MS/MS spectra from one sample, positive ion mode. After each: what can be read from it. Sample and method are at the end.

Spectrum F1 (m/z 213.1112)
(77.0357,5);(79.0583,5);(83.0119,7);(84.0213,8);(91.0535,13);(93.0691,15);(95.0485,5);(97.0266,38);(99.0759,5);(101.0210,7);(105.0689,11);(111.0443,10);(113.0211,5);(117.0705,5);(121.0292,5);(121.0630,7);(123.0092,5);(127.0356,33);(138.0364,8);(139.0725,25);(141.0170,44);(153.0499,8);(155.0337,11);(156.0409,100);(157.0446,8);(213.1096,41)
Likely formula C11H16O4 ([M+H]+, ion C11H17O4+). Class: Pyrans. RT = 3.2 min.
Structure candidates for C11H16O4 [M+H]+, most likely first: 3-hydroxy-6-(hydroxymethyl)-2-pentylpyran-4-one, CCCCCc1oc(CO)cc(=O)c1O: 0.21 | not listed: 0.79
Assigned peaks: 213.1096: C11H17O4+ precursor | 155.0337: C7H7O4+ | 141.0170: C6H5O4+ | 121.0630: C8H9O+ | 111.0443: C6H7O2+ | 105.0689: C8H9+ | 97.0266: C5H5O2+ | 95.0485: C6H7O+ | 93.0691: C7H9+ | 91.0535: C7H7+ | 83.0119: C4H3O2+

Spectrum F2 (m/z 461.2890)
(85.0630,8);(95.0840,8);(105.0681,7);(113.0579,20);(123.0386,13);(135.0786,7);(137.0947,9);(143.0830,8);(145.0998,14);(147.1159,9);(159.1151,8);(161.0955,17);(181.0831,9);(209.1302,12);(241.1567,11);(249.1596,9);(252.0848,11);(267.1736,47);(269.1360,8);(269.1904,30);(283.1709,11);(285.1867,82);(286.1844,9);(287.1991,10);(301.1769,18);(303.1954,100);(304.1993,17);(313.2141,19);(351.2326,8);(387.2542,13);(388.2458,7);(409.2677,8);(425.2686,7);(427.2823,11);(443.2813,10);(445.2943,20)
Composition C27H41O6+; not identified further. RT = 3.5 min.
Assigned peaks: 425.2686: C27H37O4+ | 313.2141: C21H29O2+ | 303.1954: C19H27O3+ | 301.1769: C19H25O3+ | 287.1991: C19H27O2+ | 269.1360: C14H21O5+ | 267.1736: C19H23O+ | 241.1567: C17H21O+ | 209.1302: C16H17+ | 161.0955: C11H13O+ | 159.1151: C12H15+ | 147.1159: C11H15+ | 145.0998: C11H13+ | 137.0947: C9H13O+ | 135.0786: C9H11O+ | 113.0579: C6H9O2+ | 105.0681: C8H9+ | 95.0840: C7H11+ | 85.0630: C5H9O+

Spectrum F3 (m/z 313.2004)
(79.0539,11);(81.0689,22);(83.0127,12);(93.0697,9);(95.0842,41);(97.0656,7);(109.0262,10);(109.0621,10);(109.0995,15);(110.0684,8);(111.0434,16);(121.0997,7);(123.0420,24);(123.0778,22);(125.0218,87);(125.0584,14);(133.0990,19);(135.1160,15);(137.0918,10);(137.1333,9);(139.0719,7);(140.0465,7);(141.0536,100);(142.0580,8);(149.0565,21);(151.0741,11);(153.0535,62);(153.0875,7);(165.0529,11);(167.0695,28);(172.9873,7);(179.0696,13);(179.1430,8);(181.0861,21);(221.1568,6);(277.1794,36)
Likely formula C17H28O5 ([M+H]+, ion C17H29O5+). Class: Fatty Acyls. RT = 4.0 min.
Assigned peaks: 277.1794: C17H25O3+ | 179.1430: C12H19O+ | 167.0695: C9H11O3+ | 165.0529: C9H9O3+ | 153.0535: C8H9O3+ | 151.0741: C9H11O2+ | 141.0536: C7H9O3+ | 135.1160: C10H15+ | 133.0990: C10H13+ | 125.0584: C7H9O2+ | 125.0218: C6H5O3+ | 121.0997: C9H13+ | 111.0434: C6H7O2+ | 109.0995: C8H13+ | 95.0842: C7H11+ | 93.0697: C7H9+ | 83.0127: C4H3O2+ | 81.0689: C6H9+ | 79.0539: C6H7+

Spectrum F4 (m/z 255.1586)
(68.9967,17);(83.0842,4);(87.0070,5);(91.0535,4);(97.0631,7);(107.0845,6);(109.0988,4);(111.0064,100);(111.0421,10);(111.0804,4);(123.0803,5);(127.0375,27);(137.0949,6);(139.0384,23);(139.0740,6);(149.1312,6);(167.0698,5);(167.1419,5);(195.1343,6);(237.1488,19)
Likely formula C14H22O4 ([M+H]+, ion C14H23O4+). RT = 4.1 min.
Structure candidates for C14H22O4 [M+H]+, most likely first: CCCCCCCC(O)Cc1cc(O)cc(=O)o1 (in silico): 0.06 | O=c1cc(O)cc(CCCCCCCCCO)o1 (in silico): 0.04 | not listed: 0.90
Assigned peaks: 237.1488: C14H21O3+ | 167.1419: C11H19O+ | 167.0698: C9H11O3+ | 149.1312: C11H17+ | 139.0740: C8H11O2+ | 139.0384: C7H7O3+ | 137.0949: C9H13O+ | 127.0375: C6H7O3+ | 123.0803: C8H11O+ | 111.0804: C7H11O+ | 111.0421: C6H7O2+ | 111.0064: C5H3O3+ | 107.0845: C8H11+ | 97.0631: C6H9O+ | 91.0535: C7H7+ | 87.0070: C3H3O3+ | 83.0842: C6H11+ | 68.9967: C3HO2+

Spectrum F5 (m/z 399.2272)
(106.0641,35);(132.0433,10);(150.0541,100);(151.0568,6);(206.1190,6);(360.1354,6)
Likely formula C23H30N2O4 ([M+H]+, ion C23H31N2O4+). Class: Benzene and substituted derivatives. RT = 5.4 min.
Structure candidates for C23H30N2O4 [M+H]+, most likely first: CCCCOC(=O)Nc1ccc(Cc2ccc(NC(=O)OCCCC)cc2)cc1: 0.20 | CC(C)COC(=O)Nc1ccc(Cc2ccc(NC(=O)OCC(C)C)cc2)cc1: 0.19 | not listed: 0.61
Assigned peaks: 150.0541: C8H8NO2+ | 132.0433: C8H6NO+ | 106.0641: C7H8N+

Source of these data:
Instrument: impact HD
Method: LC-MS/MS, Bruker impact HD
Run type: blank
Data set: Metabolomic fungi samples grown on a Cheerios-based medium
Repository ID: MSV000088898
